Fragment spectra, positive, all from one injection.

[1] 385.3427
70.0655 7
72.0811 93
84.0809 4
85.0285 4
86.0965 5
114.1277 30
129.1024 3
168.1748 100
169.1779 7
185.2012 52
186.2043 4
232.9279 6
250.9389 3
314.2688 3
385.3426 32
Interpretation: C22H45N2O3+; most likely C22H44N2O3 as [M+H]+. No structure assigned. (p = 0.78). It comes off at 4.1 min.
Peak assignments: m/z 385.3426 precursor; m/z 185.2012 C11H25N2+; m/z 168.1748 C11H22N+; m/z 114.1277 C7H16N+; m/z 86.0965 C5H12N+; m/z 85.0285 C4H5O2+; m/z 72.0811 C4H10N+; m/z 70.0655 C4H8N+

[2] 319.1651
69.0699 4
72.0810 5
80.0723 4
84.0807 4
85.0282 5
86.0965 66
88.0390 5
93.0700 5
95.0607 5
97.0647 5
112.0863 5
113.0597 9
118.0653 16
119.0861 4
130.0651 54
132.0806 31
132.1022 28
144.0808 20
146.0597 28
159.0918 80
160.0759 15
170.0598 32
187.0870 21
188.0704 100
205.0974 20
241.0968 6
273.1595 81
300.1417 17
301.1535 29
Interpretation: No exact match. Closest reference: 3-hydroxypropionyl tryptophan, O=C(CCO)NC(Cc1c[nH]c2ccccc12)C(=O)O ([M+H]+ 277.1183), shifted by +42.0470 (+C3H6). 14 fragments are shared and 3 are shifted. So [M+H]+ of C17H22N2O4. The scaffold is a hypothesis. It comes off at 4.1 min.
Peak assignments: m/z 273.1595 C16H21N2O2+ (CH2O2 lost); m/z 241.0968 C14H13N2O2+ (C3H10O2 lost); m/z 205.0974 C11H13N2O2+; m/z 188.0704 C11H10NO2+; m/z 187.0870 C11H11N2O+; m/z 170.0598 C11H8NO+; m/z 160.0759 C10H10NO+; m/z 159.0918 C10H11N2+; m/z 146.0597 C9H8NO+; m/z 144.0808 C10H10N+; m/z 132.1022 C6H14NO2+; m/z 132.0806 C9H10N+; m/z 130.0651 C9H8N+; m/z 118.0653 C8H8N+; m/z 97.0647 C6H9O+; m/z 88.0390 C3H6NO2+; m/z 86.0965 C5H12N+

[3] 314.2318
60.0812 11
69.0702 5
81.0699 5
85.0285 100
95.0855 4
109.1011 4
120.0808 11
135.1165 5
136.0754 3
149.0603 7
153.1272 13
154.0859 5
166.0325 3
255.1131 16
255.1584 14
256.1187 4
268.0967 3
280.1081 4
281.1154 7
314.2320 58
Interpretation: Fragments are those of a acylcarnitine. Mass fits CAR 10:1, C17H31NO4, as [M+H]+. The chain is known only by its carbons and double bonds. It comes off at 4.1 min.
Peak assignments: m/z 314.2320 precursor; m/z 255.1584 C14H23O4+ (C3H9N lost); m/z 154.0859 C8H12NO2+; m/z 153.1272 C10H17O+; m/z 149.0603 C9H9O2+; m/z 135.1165 C10H15+; m/z 120.0808 C8H10N+; m/z 109.1011 C8H13+; m/z 95.0855 C7H11+; m/z 85.0285 C4H5O2+; m/z 81.0699 C6H9+; m/z 69.0702 C5H9+; m/z 60.0812 C3H10N+

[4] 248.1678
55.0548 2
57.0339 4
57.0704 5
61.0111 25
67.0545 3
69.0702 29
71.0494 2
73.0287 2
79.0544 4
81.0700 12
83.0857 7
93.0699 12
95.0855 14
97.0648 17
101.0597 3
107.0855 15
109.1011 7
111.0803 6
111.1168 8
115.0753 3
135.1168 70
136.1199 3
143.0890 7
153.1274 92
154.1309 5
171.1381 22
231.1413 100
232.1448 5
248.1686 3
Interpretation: Ion formula C12H26NO2S+; adduct and structure open. (p = 0.98). It comes off at 4.1 min.
Peak assignments: m/z 248.1686 precursor; m/z 231.1413 C12H23O2S+ (NH3 lost); m/z 171.1381 C10H19O2+ (C2H7NS lost); m/z 153.1274 C10H17O+ (C2H9NOS lost); m/z 143.0890 C8H15S+; m/z 135.1168 C10H15+; m/z 111.1168 C8H15+; m/z 111.0803 C7H11O+; m/z 109.1011 C8H13+; m/z 107.0855 C8H11+; m/z 97.0648 C6H9O+; m/z 95.0855 C7H11+; m/z 93.0699 C7H9+; m/z 83.0857 C6H11+; m/z 81.0700 C6H9+; m/z 79.0544 C6H7+; m/z 69.0702 C5H9+; m/z 61.0111 C2H5S+; m/z 57.0704 C4H9+

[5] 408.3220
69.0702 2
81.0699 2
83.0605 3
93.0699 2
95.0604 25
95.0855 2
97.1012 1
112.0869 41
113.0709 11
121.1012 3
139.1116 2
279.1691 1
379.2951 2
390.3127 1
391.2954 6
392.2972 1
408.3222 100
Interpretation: C23H42N3O3+; most likely C23H41N3O3 as [M+H]+. No structure assigned. (p = 0.82). It comes off at 4.1 min.
Chance of each structure for C23H41N3O3 [M+H]+: O=C(O)CCCCCCCCCCCCCCCCC(=O)NCCc1cnc[nH]1 (in silico) 11%; CCCCCCCCCCCCCCCCC(=O)NC(Cc1ncc[nH]1)C(=O)O 9%; 2-(heptadecanoylamino)-3-(1H-imidazol-5-yl)propanoic acid, CCCCCCCCCCCCCCCCC(=O)NC(Cc1cnc[nH]1)C(=O)O (in silico) 3%; not listed 77%
Peak assignments: m/z 408.3222 precursor; m/z 391.2954 C23H39N2O3+ (NH3 lost); m/z 139.1116 C9H15O+; m/z 121.1012 C9H13+; m/z 113.0709 C5H9N2O+; m/z 112.0869 C5H10N3+; m/z 95.0604 C5H7N2+; m/z 83.0605 C4H7N2+; m/z 81.0699 C6H9+

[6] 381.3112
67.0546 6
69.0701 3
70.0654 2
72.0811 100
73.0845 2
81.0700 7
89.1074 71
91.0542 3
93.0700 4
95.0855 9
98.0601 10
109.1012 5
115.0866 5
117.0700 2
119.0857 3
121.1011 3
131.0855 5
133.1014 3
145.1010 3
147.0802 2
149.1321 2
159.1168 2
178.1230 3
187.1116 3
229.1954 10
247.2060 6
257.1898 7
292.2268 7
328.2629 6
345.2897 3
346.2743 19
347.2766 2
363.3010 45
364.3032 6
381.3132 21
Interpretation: C22H41N2O3+; most likely C22H40N2O3 as [M+H]+. No structure assigned. (p = 0.82). It comes off at 4.1 min.
Chance of each structure for C22H40N2O3 [M+H]+: CCCCCC(O)C=CC1CCC(=O)C1CCCCC(=O)NCCCCN (in silico) 11%; not listed 89%
Peak assignments: m/z 381.3132 precursor; m/z 363.3010 C22H39N2O2+ (H2O lost); m/z 346.2743 C22H36NO2+ (H2O + NH3 lost); m/z 328.2629 C22H34NO+ (2 H2O + NH3 lost); m/z 292.2268 C18H30NO2+ (C4H11NO lost); m/z 247.2060 C17H27O+; m/z 131.0855 C10H11+; m/z 115.0866 C5H11N2O+; m/z 109.1012 C8H13+; m/z 98.0601 C5H8NO+; m/z 95.0855 C7H11+; m/z 93.0700 C7H9+; m/z 89.1074 C4H13N2+; m/z 81.0700 C6H9+; m/z 72.0811 C4H10N+; m/z 67.0546 C5H7+

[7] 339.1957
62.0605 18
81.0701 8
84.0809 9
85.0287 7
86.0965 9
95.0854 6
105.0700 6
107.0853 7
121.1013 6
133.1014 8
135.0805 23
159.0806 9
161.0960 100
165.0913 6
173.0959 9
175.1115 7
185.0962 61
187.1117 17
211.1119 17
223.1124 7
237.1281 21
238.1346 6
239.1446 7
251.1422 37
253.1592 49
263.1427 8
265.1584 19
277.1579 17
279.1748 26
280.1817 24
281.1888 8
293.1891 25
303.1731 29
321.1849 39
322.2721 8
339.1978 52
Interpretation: Neutral formula C22H30O5 ([M+H-2H2O]+); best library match Methylprednisolone, SMILES C1CC(O)(C(=O)CO)C2(C)CC(O)C3C(CC(C)=C4CC(=O)C=CC43C)C12. It comes off at 4.2 min.
Peak assignments: m/z 339.1978 precursor; m/z 321.1849 C22H25O2+ (H2O lost); m/z 293.1891 C21H25O+ (CH2O2 lost); m/z 280.1817 C20H24O+•; m/z 279.1748 C20H23O+ (C2H4O2 lost); m/z 277.1579 C20H21O+ (C2H6O2 lost); m/z 265.1584 C19H21O+ (C3H6O2 lost); m/z 253.1592 C18H21O+ (C4H6O2 lost); m/z 251.1422 C18H19O+ (C4H8O2 lost); m/z 237.1281 C17H17O+; m/z 223.1124 C16H15O+; m/z 211.1119 C15H15O+; m/z 187.1117 C13H15O+; m/z 185.0962 C13H13O+; m/z 161.0960 C11H13O+; m/z 159.0806 C11H11O+; m/z 135.0805 C9H11O+; m/z 105.0700 C8H9+

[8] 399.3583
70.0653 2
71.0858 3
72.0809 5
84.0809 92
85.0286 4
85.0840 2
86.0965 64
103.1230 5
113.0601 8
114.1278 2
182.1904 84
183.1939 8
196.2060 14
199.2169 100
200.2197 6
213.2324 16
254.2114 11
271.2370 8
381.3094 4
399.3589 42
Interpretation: Formula only (level 4): C23H46N2O3, [M+H]+. It comes off at 4.2 min.
Peak assignments: m/z 399.3589 precursor; m/z 271.2370 C15H31N2O2+; m/z 254.2114 C15H28NO2+; m/z 213.2324 C13H29N2+; m/z 199.2169 C12H27N2+; m/z 196.2060 C13H26N+; m/z 182.1904 C12H24N+; m/z 113.0601 C6H9O2+; m/z 103.1230 C5H15N2+; m/z 86.0965 C5H12N+; m/z 84.0809 C5H10N+; m/z 72.0809 C4H10N+

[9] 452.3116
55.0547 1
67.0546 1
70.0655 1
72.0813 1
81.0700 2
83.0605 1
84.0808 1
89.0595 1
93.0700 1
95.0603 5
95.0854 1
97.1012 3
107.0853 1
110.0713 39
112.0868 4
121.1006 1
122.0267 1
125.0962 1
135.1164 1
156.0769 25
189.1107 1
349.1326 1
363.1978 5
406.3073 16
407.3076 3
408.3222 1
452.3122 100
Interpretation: Level 3: related to FA 18:2 amide of histidine, with +H2O2 (+34.0055 Da). 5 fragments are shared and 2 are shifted. Likely C24H41N3O5, observed as [M+H]+. Treat the relationship as a lead only. It comes off at 4.2 min.
Peak assignments: m/z 452.3122 precursor; m/z 406.3073 C23H40N3O3+ (CH2O2 lost); m/z 156.0769 C6H10N3O2+; m/z 112.0868 C5H10N3+; m/z 110.0713 C5H8N3+; m/z 95.0854 C7H11+; m/z 95.0603 C5H7N2+; m/z 83.0605 C4H7N2+; m/z 81.0700 C6H9+

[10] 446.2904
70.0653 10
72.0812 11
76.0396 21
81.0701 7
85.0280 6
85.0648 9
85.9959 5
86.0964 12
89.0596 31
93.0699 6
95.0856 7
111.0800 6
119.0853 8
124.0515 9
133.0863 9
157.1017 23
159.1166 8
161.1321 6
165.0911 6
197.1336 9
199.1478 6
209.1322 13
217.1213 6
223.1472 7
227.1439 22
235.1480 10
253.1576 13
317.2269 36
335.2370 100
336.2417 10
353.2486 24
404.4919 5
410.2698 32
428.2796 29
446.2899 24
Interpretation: Ion formula C26H40NO5+; adduct and structure open. (p = 0.99). It comes off at 4.2 min.
Peak assignments: m/z 446.2899 precursor; m/z 428.2796 C26H38NO4+ (H2O lost); m/z 410.2698 C26H36NO3+ (2 H2O lost); m/z 353.2486 C24H33O2+ (C2H7NO3 lost); m/z 335.2370 C24H31O+; m/z 317.2269 C24H29+; m/z 235.1480 C18H19+; m/z 227.1439 C16H19O+; m/z 209.1322 C16H17+; m/z 199.1478 C15H19+; m/z 165.0911 C10H13O2+; m/z 161.1321 C12H17+; m/z 159.1166 C12H15+; m/z 157.1017 C12H13+; m/z 119.0853 C9H11+; m/z 111.0800 C7H11O+; m/z 95.0856 C7H11+; m/z 93.0699 C7H9+; m/z 86.0964 C5H12N+; m/z 85.0648 C5H9O+; m/z 85.0280 C4H5O2+; m/z 81.0701 C6H9+; m/z 76.0396 C2H6NO2+; m/z 72.0812 C4H10N+; m/z 70.0653 C4H8N+

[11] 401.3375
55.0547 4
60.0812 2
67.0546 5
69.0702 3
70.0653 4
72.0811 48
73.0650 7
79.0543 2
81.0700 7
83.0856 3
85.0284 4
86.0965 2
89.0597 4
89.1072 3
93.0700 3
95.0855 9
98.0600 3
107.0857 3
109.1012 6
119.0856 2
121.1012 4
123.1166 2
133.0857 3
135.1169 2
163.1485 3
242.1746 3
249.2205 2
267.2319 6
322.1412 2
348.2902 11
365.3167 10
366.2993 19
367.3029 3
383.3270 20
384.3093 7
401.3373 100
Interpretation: C22H45N2O4+; most likely C22H44N2O4 as [M+H]+. No structure assigned. (p = 0.96). It comes off at 4.2 min.
Peak assignments: m/z 401.3373 precursor; m/z 383.3270 C22H43N2O3+ (H2O lost); m/z 366.2993 C22H40NO3+ (H2O + NH3 lost); m/z 365.3167 C22H41N2O2+ (2 H2O lost); m/z 348.2902 C22H38NO2+ (2 H2O + NH3 lost); m/z 267.2319 C17H31O2+; m/z 242.1746 C13H24NO3+; m/z 163.1485 C12H19+; m/z 135.1169 C10H15+; m/z 123.1166 C9H15+; m/z 121.1012 C9H13+; m/z 119.0856 C9H11+; m/z 109.1012 C8H13+; m/z 107.0857 C8H11+; m/z 98.0600 C5H8NO+; m/z 95.0855 C7H11+; m/z 93.0700 C7H9+; m/z 89.1072 C4H13N2+; m/z 86.0965 C5H12N+; m/z 85.0284 C4H5O2+; m/z 83.0856 C6H11+; m/z 81.0700 C6H9+; m/z 79.0543 C6H7+; m/z 73.0650 C4H9O+; m/z 72.0811 C4H10N+; m/z 70.0653 C4H8N+; m/z 69.0702 C5H9+; m/z 67.0546 C5H7+; m/z 60.0812 C3H10N+; m/z 55.0547 C4H7+

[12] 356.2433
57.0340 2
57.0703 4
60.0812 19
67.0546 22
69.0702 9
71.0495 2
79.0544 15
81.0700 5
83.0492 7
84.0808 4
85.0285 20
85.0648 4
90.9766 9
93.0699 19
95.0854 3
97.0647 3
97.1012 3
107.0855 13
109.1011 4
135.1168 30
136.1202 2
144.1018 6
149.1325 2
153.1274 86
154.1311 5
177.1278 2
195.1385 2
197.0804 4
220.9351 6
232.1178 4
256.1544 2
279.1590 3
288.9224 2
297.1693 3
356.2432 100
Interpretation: C19H34NO5+; most likely C19H33NO5 as [M+H]+. No structure assigned. (p = 0.92). It comes off at 4.2 min.
Peak assignments: m/z 356.2432 precursor; m/z 232.1178 C10H18NO5+; m/z 197.0804 C10H13O4+; m/z 153.1274 C10H17O+; m/z 144.1018 C7H14NO2+; m/z 135.1168 C10H15+; m/z 109.1011 C8H13+; m/z 107.0855 C8H11+; m/z 93.0699 C7H9+; m/z 85.0648 C5H9O+; m/z 85.0285 C4H5O2+; m/z 84.0808 C5H10N+; m/z 83.0492 C5H7O+; m/z 81.0700 C6H9+; m/z 79.0544 C6H7+; m/z 69.0702 C5H9+; m/z 67.0546 C5H7+; m/z 60.0812 C3H10N+; m/z 57.0703 C4H9+

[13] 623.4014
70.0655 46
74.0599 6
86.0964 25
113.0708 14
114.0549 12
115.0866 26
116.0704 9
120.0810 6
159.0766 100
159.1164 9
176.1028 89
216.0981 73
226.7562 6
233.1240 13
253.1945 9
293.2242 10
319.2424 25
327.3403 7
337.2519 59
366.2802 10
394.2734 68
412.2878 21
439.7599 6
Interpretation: C32H55N4O8+; most likely C32H54N4O8 as [M+H]+. No structure assigned. (p = 0.95). It comes off at 4.2 min.
Chance of each structure for C32H54N4O8 [M+H]+: CC(CCC(=O)NCC(=O)NC(CCCNC(N)=O)C(=O)O)C1CCC2C3C(O)CC4CC(O)CCC4(C)C3CC(O)C12C (in silico) 21%; not listed 79%
Peak assignments: m/z 366.2802 C25H36NO+; m/z 337.2519 C24H33O+; m/z 319.2424 C24H31+; m/z 253.1945 C19H25+; m/z 233.1240 C8H17N4O4+; m/z 216.0981 C8H14N3O4+; m/z 176.1028 C6H14N3O3+; m/z 159.1164 C12H15+; m/z 159.0766 C6H11N2O3+; m/z 120.0810 C8H10N+; m/z 116.0704 C5H10NO2+; m/z 115.0866 C5H11N2O+; m/z 114.0549 C5H8NO2+; m/z 113.0708 C5H9N2O+; m/z 86.0964 C5H12N+; m/z 74.0599 C3H8NO+; m/z 70.0655 C4H8N+

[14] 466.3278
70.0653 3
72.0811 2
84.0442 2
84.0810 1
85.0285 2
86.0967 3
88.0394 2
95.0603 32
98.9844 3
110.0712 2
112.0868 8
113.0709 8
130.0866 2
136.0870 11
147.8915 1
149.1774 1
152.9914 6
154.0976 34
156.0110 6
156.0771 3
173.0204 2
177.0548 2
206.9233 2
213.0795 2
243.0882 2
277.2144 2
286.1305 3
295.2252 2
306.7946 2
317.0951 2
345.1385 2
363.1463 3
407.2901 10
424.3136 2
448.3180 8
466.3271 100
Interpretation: Tentative composition C25H44N3O5+. (p = 0.52). It comes off at 4.3 min.
Peak assignments: m/z 466.3271 precursor; m/z 448.3180 C25H42N3O4+ (H2O lost); m/z 407.2901 C23H39N2O4+ (C2H5NO lost); m/z 177.0548 C10H9O3+; m/z 173.0204 C5H5N2O5+; m/z 156.0771 C6H10N3O2+; m/z 154.0976 C7H12N3O+; m/z 136.0870 C7H10N3+; m/z 130.0866 C6H12NO2+; m/z 113.0709 C5H9N2O+; m/z 112.0868 C5H10N3+; m/z 110.0712 C5H8N3+; m/z 95.0603 C5H7N2+; m/z 88.0394 C3H6NO2+; m/z 86.0967 C5H12N+; m/z 85.0285 C4H5O2+; m/z 84.0810 C5H10N+; m/z 84.0442 C4H6NO+; m/z 72.0811 C4H10N+; m/z 70.0653 C4H8N+

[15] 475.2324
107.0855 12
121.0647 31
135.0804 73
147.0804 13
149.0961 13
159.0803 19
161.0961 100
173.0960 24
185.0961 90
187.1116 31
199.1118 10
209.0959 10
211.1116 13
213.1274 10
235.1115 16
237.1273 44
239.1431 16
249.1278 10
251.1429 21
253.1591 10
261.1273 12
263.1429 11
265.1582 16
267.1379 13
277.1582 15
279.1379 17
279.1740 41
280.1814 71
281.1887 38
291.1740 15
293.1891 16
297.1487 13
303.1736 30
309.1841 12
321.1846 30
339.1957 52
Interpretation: Tentative: Methylprednisolone hemisuccinate (C26H34O8, [M+H]+), C(OC(=O)CCC(=O)O)C(=O)C1(O)CCC2C3CC(C)C4=CC(=O)C=CC4(C)C3C(O)CC21C, or a close isomer. It comes off at 4.3 min.
Peak assignments: m/z 339.1957 C22H27O3+; m/z 321.1846 C22H25O2+; m/z 297.1487 C19H21O3+; m/z 293.1891 C21H25O+; m/z 279.1740 C20H23O+; m/z 279.1379 C19H19O2+; m/z 277.1582 C20H21O+; m/z 265.1582 C19H21O+; m/z 263.1429 C19H19O+; m/z 261.1273 C19H17O+; m/z 253.1591 C18H21O+; m/z 251.1429 C18H19O+; m/z 249.1278 C18H17O+; m/z 239.1431 C17H19O+; m/z 237.1273 C17H17O+; m/z 235.1115 C17H15O+; m/z 213.1274 C15H17O+; m/z 211.1116 C15H15O+; m/z 199.1118 C14H15O+; m/z 187.1116 C13H15O+; m/z 185.0961 C13H13O+; m/z 173.0960 C12H13O+; m/z 161.0961 C11H13O+; m/z 159.0803 C11H11O+; m/z 149.0961 C10H13O+; m/z 147.0804 C10H11O+; m/z 135.0804 C9H11O+; m/z 121.0647 C8H9O+

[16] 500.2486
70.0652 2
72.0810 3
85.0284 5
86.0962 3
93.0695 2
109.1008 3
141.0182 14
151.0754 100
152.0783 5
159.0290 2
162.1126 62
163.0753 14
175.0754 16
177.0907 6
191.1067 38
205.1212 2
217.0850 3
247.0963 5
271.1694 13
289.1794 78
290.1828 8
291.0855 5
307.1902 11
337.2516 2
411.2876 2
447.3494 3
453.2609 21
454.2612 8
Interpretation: Ion formula C24H38NO10+; adduct and structure open. (p = 0.99). It comes off at 4.3 min.
Peak assignments: m/z 307.1902 C18H27O4+; m/z 289.1794 C18H25O3+; m/z 271.1694 C18H23O2+; m/z 247.0963 C14H15O4+; m/z 191.1067 C12H15O2+; m/z 177.0907 C11H13O2+; m/z 175.0754 C11H11O2+; m/z 163.0753 C10H11O2+; m/z 162.1126 C7H16NO3+; m/z 151.0754 C9H11O2+; m/z 141.0182 C6H5O4+; m/z 85.0284 C4H5O2+

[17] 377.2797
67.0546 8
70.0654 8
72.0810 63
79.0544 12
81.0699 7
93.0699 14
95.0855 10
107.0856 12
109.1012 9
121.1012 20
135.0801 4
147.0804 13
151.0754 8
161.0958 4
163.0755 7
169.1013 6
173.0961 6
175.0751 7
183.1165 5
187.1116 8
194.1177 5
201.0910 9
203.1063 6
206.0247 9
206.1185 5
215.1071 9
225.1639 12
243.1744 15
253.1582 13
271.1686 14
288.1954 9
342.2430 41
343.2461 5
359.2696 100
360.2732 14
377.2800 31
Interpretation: C22H37N2O3+; most likely C22H36N2O3 as [M+H]+. No structure assigned. (p = 0.94). It comes off at 4.3 min.
Peak assignments: m/z 377.2800 precursor; m/z 359.2696 C22H35N2O2+ (H2O lost); m/z 342.2430 C22H32NO2+ (H2O + NH3 lost); m/z 288.1954 C18H26NO2+ (C4H11NO lost); m/z 243.1744 C17H23O+; m/z 206.1185 C12H16NO2+; m/z 203.1063 C13H15O2+; m/z 201.0910 C13H13O2+; m/z 194.1177 C11H16NO2+; m/z 187.1116 C13H15O+; m/z 183.1165 C14H15+; m/z 175.0751 C11H11O2+; m/z 173.0961 C12H13O+; m/z 169.1013 C13H13+; m/z 163.0755 C10H11O2+; m/z 161.0958 C11H13O+; m/z 151.0754 C9H11O2+; m/z 147.0804 C10H11O+; m/z 135.0801 C9H11O+; m/z 121.1012 C9H13+; m/z 109.1012 C8H13+; m/z 107.0856 C8H11+; m/z 95.0855 C7H11+; m/z 93.0699 C7H9+; m/z 81.0699 C6H9+; m/z 79.0544 C6H7+; m/z 72.0810 C4H10N+; m/z 70.0654 C4H8N+; m/z 67.0546 C5H7+

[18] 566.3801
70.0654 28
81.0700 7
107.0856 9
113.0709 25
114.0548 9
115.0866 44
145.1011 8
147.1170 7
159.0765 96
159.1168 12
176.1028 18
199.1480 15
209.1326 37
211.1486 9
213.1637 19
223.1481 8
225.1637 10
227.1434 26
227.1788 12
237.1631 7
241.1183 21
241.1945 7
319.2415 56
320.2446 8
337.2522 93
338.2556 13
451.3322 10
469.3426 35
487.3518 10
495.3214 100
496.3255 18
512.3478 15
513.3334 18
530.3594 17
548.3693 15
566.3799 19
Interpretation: Level 2: Citrulline-CA | C30H51N3O7 | [M+H]+ | CC(CCC(=O)NC(CCCNC(N)=O)C(=O)O)C1CCC2C3C(O)CC4CC(O)CCC4(C)C3CC(O)C12C. It comes off at 4.3 min.
Peak assignments: m/z 566.3799 precursor; m/z 548.3693 C30H50N3O6+ (H2O lost); m/z 530.3594 C30H48N3O5+ (2 H2O lost); m/z 513.3334 C30H45N2O5+ (2 H2O + NH3 lost); m/z 512.3478 C30H46N3O4+ (3 H2O lost); m/z 495.3214 C30H43N2O4+ (H9NO3 lost); m/z 487.3518 C29H47N2O4+ (CH5NO3 lost); m/z 469.3426 C29H45N2O3+ (CH7NO4 lost); m/z 451.3322 C29H43N2O2+; m/z 241.1945 C18H25+; m/z 241.1183 C11H17N2O4+; m/z 237.1631 C18H21+; m/z 227.1788 C17H23+; m/z 227.1434 C16H19O+; m/z 225.1637 C17H21+; m/z 223.1481 C17H19+; m/z 213.1637 C16H21+; m/z 211.1486 C16H19+; m/z 209.1326 C16H17+; m/z 199.1480 C15H19+; m/z 176.1028 C6H14N3O3+ (*NC(CCCNC(N)=O)C(=O)O); m/z 159.1168 C12H15+; m/z 159.0765 C6H11N2O3+ (*C(CCCNC(N)=O)C(=O)O); m/z 147.1170 C11H15+; m/z 145.1011 C11H13+; m/z 115.0866 C5H11N2O+; m/z 114.0548 C5H8NO2+; m/z 113.0709 C5H9N2O+; m/z 107.0856 C8H11+

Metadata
Source: Homo sapiens
MS platform: Q Exactive
Preparation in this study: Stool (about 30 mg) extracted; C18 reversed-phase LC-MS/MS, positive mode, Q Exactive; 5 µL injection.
Material: feces
Method: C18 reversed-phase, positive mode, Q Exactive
Clinical group: inflammatory bowel disease
Data set: SEED - Hyperbaric
Keywords: stool
Accession: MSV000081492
